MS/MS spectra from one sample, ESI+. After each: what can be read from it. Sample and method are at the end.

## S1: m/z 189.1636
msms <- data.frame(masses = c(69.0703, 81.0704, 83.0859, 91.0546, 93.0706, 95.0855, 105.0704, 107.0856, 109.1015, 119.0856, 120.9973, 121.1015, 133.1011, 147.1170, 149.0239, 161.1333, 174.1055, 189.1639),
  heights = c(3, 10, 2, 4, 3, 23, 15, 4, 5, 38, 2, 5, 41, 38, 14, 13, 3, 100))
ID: Ion formula C14H21+; adduct and structure open. It comes off at 6.4 min.
Peak assignments: 69.0703 = C5H9+; 81.0704 = C6H9+; 83.0859 = C6H11+; 91.0546 = C7H7+ (C7H14 lost); 93.0706 = C7H9+ (C7H12 lost); 95.0855 = C7H11+ (C7H10 lost); 105.0704 = C8H9+ (C6H12 lost); 107.0856 = C8H11+ (C6H10 lost); 109.1015 = C8H13+ (C6H8 lost); 119.0856 = C9H11+ (C5H10 lost); 121.1015 = C9H13+ (C5H8 lost); 133.1011 = C10H13+ (C4H8 lost); 147.1170 = C11H15+ (C3H6 lost); 161.1333 = C12H17+ (C2H4 lost); 189.1639 = C14H21+ precursor

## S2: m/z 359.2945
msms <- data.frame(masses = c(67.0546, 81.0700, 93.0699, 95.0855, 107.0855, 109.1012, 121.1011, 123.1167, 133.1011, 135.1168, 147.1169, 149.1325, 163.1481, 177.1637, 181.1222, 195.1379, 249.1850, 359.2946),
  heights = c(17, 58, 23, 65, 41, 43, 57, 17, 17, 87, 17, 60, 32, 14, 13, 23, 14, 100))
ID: Lithocholic acid, C24H40O3, [M+H-H2O]+, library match (level 2). SMILES C1CC2C(CCC3CC(O)CCC32C)C2CCC(C(C)CCC(=O)O)C12C. Compound class: Lipids and lipid-like molecules / Steroids and steroid derivatives. It comes off at 6.6 min.
Peak assignments: 67.0546 = C5H7+; 81.0700 = C6H9+; 93.0699 = C7H9+; 95.0855 = C7H11+; 107.0855 = C8H11+; 109.1012 = C8H13+; 121.1011 = C9H13+; 123.1167 = C9H15+; 133.1011 = C10H13+; 135.1168 = C10H15+; 147.1169 = C11H15+; 149.1325 = C11H17+; 163.1481 = C12H19+; 177.1637 = C13H21+; 181.1222 = C11H17O2+; 195.1379 = C12H19O2+; 249.1850 = C16H25O2+; 359.2946 = C24H39O2+ precursor

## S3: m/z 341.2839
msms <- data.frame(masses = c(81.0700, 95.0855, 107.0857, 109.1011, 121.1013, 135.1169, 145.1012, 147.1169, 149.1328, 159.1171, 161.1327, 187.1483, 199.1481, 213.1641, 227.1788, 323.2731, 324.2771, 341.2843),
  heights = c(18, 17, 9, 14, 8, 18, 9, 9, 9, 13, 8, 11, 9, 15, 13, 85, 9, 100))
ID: Ion formula C24H37O+; adduct and structure open. Likely class: Steroids and steroid derivatives. It comes off at 6.6 min.
Candidates, with the chance of each: CC(CCC=O)C1CCC2C3CCC4CC(O)CCC4(C)C3=CCC12C as [M+H-H2O]+, p=4%; CC(=O)CCCC1CCC2C3CC=C4CC(O)CCC4(C)C3CCC12C as [M+H-H2O]+, p=3%; Lithocholic acid, CC(CCC(=O)O)C1CCC2C3CCC4CC(O)CCC4(C)C3CCC12C as [M+H-2H2O]+, p=3%; something else, p=90%
Peak assignments: 81.0700 = C6H9+; 95.0855 = C7H11+; 107.0857 = C8H11+; 109.1011 = C8H13+; 121.1013 = C9H13+; 135.1169 = C10H15+; 145.1012 = C11H13+; 147.1169 = C11H15+; 149.1328 = C11H17+; 159.1171 = C12H15+; 161.1327 = C12H17+; 187.1483 = C14H19+; 199.1481 = C15H19+; 213.1641 = C16H21+; 227.1788 = C17H23+; 323.2731 = C24H35+ (H2O lost); 341.2843 = C24H37O+ precursor

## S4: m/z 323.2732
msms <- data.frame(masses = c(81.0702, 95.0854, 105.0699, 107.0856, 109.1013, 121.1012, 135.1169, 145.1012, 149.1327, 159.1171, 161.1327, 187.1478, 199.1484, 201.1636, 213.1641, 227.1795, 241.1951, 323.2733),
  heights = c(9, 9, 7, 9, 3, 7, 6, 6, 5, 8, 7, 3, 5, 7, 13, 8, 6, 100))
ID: Ion formula C24H35+; adduct and structure open. It comes off at 6.6 min.
Peak assignments: 81.0702 = C6H9+; 95.0854 = C7H11+; 105.0699 = C8H9+; 107.0856 = C8H11+; 109.1013 = C8H13+; 121.1012 = C9H13+; 135.1169 = C10H15+; 145.1012 = C11H13+; 149.1327 = C11H17+; 159.1171 = C12H15+; 161.1327 = C12H17+; 187.1478 = C14H19+; 199.1484 = C15H19+; 201.1636 = C15H21+; 213.1641 = C16H21+; 227.1795 = C17H23+ (C7H12 lost); 241.1951 = C18H25+ (C6H10 lost); 323.2733 = C24H35+ precursor

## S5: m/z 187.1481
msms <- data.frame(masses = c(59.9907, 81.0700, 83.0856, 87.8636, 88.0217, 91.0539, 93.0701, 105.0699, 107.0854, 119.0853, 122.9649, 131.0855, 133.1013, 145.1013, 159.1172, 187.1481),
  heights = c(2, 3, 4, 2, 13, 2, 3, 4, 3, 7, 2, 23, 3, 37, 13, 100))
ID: Ion formula C14H19+; adduct and structure open. It comes off at 6.7 min.
Peak assignments: 81.0700 = C6H9+; 83.0856 = C6H11+; 91.0539 = C7H7+ (C7H12 lost); 93.0701 = C7H9+ (C7H10 lost); 105.0699 = C8H9+ (C6H10 lost); 107.0854 = C8H11+ (C6H8 lost); 119.0853 = C9H11+ (C5H8 lost); 131.0855 = C10H11+ (C4H8 lost); 133.1013 = C10H13+ (C4H6 lost); 145.1013 = C11H13+ (C3H6 lost); 159.1172 = C12H15+ (C2H4 lost); 187.1481 = C14H19+ precursor

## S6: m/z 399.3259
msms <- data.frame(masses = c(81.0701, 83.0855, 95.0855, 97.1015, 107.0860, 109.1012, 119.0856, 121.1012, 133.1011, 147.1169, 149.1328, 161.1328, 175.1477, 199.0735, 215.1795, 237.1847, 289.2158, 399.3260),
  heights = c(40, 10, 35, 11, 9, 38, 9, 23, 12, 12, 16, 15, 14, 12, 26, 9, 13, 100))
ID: Ion formula C27H43O2+; adduct and structure open. Likely class: Steroids and steroid derivatives. It comes off at 6.8 min.
Candidates for C27H46O4 [M+H-2H2O]+, with the chance of each: 3beta,12alpha-Dihydroxy-5beta-cholestan-26-oic acid, CC(CCCC(C)C1CCC2C3CCC4CC(O)CCC4(C)C3CC(O)C12C)C(=O)O, p=6%; 3beta,7beta-Dihydroxy-5beta-cholestan-26-oic acid, CC(CCCC(C)C1CCC2C3C(O)CC4CC(O)CCC4(C)C3CCC12C)C(=O)O, p=5%; CCC1C(O)C2C3CCC(C(C)CCCC(=O)O)C3C(C)CC2C2(C)CCC(O)CC12, p=4%; Bile acid, CCC1C(O)C2C3CCC(C(C)CC(C)C(=O)O)C3(C)CCC2C2(C)CCC(O)CC12, p=4%; something else, p=81%
Peak assignments: 81.0701 = C6H9+; 83.0855 = C6H11+; 95.0855 = C7H11+; 97.1015 = C7H13+; 107.0860 = C8H11+; 109.1012 = C8H13+; 119.0856 = C9H11+; 121.1012 = C9H13+; 133.1011 = C10H13+; 147.1169 = C11H15+; 149.1328 = C11H17+; 161.1328 = C12H17+; 175.1477 = C13H19+; 215.1795 = C16H23+; 237.1847 = C15H25O2+; 289.2158 = C19H29O2+; 399.3260 = C27H43O2+ precursor

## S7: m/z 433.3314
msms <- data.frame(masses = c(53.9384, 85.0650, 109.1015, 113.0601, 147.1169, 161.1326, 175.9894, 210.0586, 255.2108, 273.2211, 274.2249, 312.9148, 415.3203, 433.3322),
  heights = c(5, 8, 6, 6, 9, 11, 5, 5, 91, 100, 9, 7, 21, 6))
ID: Ion formula C27H45O4+; adduct and structure open. It comes off at 6.9 min.
Peak assignments: 85.0650 = C5H9O+; 109.1015 = C8H13+; 113.0601 = C6H9O2+; 147.1169 = C11H15+; 161.1326 = C12H17+; 255.2108 = C19H27+; 273.2211 = C19H29O+; 415.3203 = C27H43O3+ (H2O lost); 433.3322 = C27H45O4+ precursor

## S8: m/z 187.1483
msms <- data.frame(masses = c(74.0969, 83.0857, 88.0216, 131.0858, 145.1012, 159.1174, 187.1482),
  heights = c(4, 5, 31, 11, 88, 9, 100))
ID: Ion formula C14H19+; adduct and structure open. It comes off at 7.0 min.
Peak assignments: 83.0857 = C6H11+; 131.0858 = C10H11+ (C4H8 lost); 145.1012 = C11H13+ (C3H6 lost); 159.1174 = C12H15+ (C2H4 lost); 187.1482 = C14H19+ precursor

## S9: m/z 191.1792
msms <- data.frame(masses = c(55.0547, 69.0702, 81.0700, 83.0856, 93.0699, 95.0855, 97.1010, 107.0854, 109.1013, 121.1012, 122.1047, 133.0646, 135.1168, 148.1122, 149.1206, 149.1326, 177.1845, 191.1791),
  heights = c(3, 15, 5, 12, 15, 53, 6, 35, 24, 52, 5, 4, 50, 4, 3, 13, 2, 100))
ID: Ion formula C14H23+; adduct and structure open. It comes off at 7.4 min.
Peak assignments: 55.0547 = C4H7+; 69.0702 = C5H9+; 81.0700 = C6H9+; 83.0856 = C6H11+; 93.0699 = C7H9+ (C7H14 lost); 95.0855 = C7H11+ (C7H12 lost); 97.1010 = C7H13+ (C7H10 lost); 107.0854 = C8H11+ (C6H12 lost); 109.1013 = C8H13+ (C6H10 lost); 121.1012 = C9H13+ (C5H10 lost); 135.1168 = C10H15+ (C4H8 lost); 149.1326 = C11H17+ (C3H6 lost); 191.1791 = C14H23+ precursor

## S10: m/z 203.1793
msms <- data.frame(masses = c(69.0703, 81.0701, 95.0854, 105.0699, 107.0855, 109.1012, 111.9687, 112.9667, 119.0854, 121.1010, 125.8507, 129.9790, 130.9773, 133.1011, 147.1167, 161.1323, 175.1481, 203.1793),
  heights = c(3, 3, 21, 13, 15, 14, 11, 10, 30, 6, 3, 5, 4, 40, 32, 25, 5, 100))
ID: Ion formula C15H23+; adduct and structure open. It comes off at 7.4 min.
Peak assignments: 69.0703 = C5H9+; 81.0701 = C6H9+; 95.0854 = C7H11+; 105.0699 = C8H9+ (C7H14 lost); 107.0855 = C8H11+ (C7H12 lost); 109.1012 = C8H13+ (C7H10 lost); 119.0854 = C9H11+ (C6H12 lost); 121.1010 = C9H13+ (C6H10 lost); 133.1011 = C10H13+ (C5H10 lost); 147.1167 = C11H15+ (C4H8 lost); 161.1323 = C12H17+ (C3H6 lost); 175.1481 = C13H19+ (C2H4 lost); 203.1793 = C15H23+ precursor

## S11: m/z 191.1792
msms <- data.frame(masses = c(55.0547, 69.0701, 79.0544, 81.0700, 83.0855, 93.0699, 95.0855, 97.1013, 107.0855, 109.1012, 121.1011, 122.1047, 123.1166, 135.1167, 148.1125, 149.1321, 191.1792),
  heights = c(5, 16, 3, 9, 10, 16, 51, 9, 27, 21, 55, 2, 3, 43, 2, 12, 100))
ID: Ion formula C14H23+; adduct and structure open. It comes off at 7.6 min.
Peak assignments: 55.0547 = C4H7+; 69.0701 = C5H9+; 79.0544 = C6H7+; 81.0700 = C6H9+; 83.0855 = C6H11+; 93.0699 = C7H9+ (C7H14 lost); 95.0855 = C7H11+ (C7H12 lost); 97.1013 = C7H13+ (C7H10 lost); 107.0855 = C8H11+ (C6H12 lost); 109.1012 = C8H13+ (C6H10 lost); 121.1011 = C9H13+ (C5H10 lost); 123.1166 = C9H15+ (C5H8 lost); 135.1167 = C10H15+ (C4H8 lost); 149.1321 = C11H17+ (C3H6 lost); 191.1792 = C14H23+ precursor

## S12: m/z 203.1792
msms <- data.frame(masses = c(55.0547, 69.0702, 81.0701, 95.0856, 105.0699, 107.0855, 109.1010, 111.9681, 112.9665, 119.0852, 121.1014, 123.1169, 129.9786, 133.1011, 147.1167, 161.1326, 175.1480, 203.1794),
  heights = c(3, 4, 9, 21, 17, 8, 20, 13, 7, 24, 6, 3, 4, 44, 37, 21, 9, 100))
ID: Ion formula C15H23+; adduct and structure open. It comes off at 7.6 min.
Peak assignments: 55.0547 = C4H7+; 69.0702 = C5H9+; 81.0701 = C6H9+; 95.0856 = C7H11+; 105.0699 = C8H9+ (C7H14 lost); 107.0855 = C8H11+ (C7H12 lost); 109.1010 = C8H13+ (C7H10 lost); 119.0852 = C9H11+ (C6H12 lost); 121.1014 = C9H13+ (C6H10 lost); 123.1169 = C9H15+ (C6H8 lost); 133.1011 = C10H13+ (C5H10 lost); 147.1167 = C11H15+ (C4H8 lost); 161.1326 = C12H17+ (C3H6 lost); 175.1480 = C13H19+ (C2H4 lost); 203.1794 = C15H23+ precursor

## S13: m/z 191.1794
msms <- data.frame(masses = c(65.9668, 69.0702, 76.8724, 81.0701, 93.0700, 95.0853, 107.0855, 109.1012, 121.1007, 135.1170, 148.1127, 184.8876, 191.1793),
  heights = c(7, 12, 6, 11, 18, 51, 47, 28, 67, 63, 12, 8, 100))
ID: Ion formula C14H23+; adduct and structure open. It comes off at 7.8 min.
Peak assignments: 69.0702 = C5H9+; 81.0701 = C6H9+; 93.0700 = C7H9+ (C7H14 lost); 95.0853 = C7H11+ (C7H12 lost); 107.0855 = C8H11+ (C6H12 lost); 109.1012 = C8H13+ (C6H10 lost); 121.1007 = C9H13+ (C5H10 lost); 135.1170 = C10H15+ (C4H8 lost); 191.1793 = C14H23+ precursor

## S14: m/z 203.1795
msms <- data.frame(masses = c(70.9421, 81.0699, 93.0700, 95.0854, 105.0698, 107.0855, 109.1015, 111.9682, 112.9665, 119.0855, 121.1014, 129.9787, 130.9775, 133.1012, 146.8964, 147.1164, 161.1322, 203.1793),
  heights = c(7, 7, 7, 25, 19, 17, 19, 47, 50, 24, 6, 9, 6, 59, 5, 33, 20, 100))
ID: Ion formula C15H23+; adduct and structure open. It comes off at 8.0 min.
Peak assignments: 81.0699 = C6H9+; 93.0700 = C7H9+; 95.0854 = C7H11+; 105.0698 = C8H9+ (C7H14 lost); 107.0855 = C8H11+ (C7H12 lost); 109.1015 = C8H13+ (C7H10 lost); 119.0855 = C9H11+ (C6H12 lost); 121.1014 = C9H13+ (C6H10 lost); 133.1012 = C10H13+ (C5H10 lost); 147.1164 = C11H15+ (C4H8 lost); 161.1322 = C12H17+ (C3H6 lost); 203.1793 = C15H23+ precursor

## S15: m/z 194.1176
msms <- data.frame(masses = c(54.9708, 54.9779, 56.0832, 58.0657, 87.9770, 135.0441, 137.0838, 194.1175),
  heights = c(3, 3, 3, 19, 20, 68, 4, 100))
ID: C11H16NO2+; most likely C11H15NO2 as [M+H]+. No structure assigned. It comes off at 11.6 min.
Candidates for C11H15NO2 [M+H]+, with the chance of each: 1,3-Benzodioxolylbutanamine, CCC(N)Cc1ccc2c(c1)OCO2, p=10%; CNC(C)Cc1cccc(C(=O)O)c1 (in silico), p=4%; something else, p=86%
Peak assignments: 58.0657 = C3H8N+; 135.0441 = C8H7O2+ (C3H9N lost); 194.1175 = C11H16NO2+ precursor

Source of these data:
Sample origin: Rattus
Acquired on: Q Exactive
Preparation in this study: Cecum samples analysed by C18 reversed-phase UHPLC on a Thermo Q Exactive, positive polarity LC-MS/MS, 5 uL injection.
Material: cecum
Method: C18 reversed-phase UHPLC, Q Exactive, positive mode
Dataset: SEED - Rat Cecum
Accession: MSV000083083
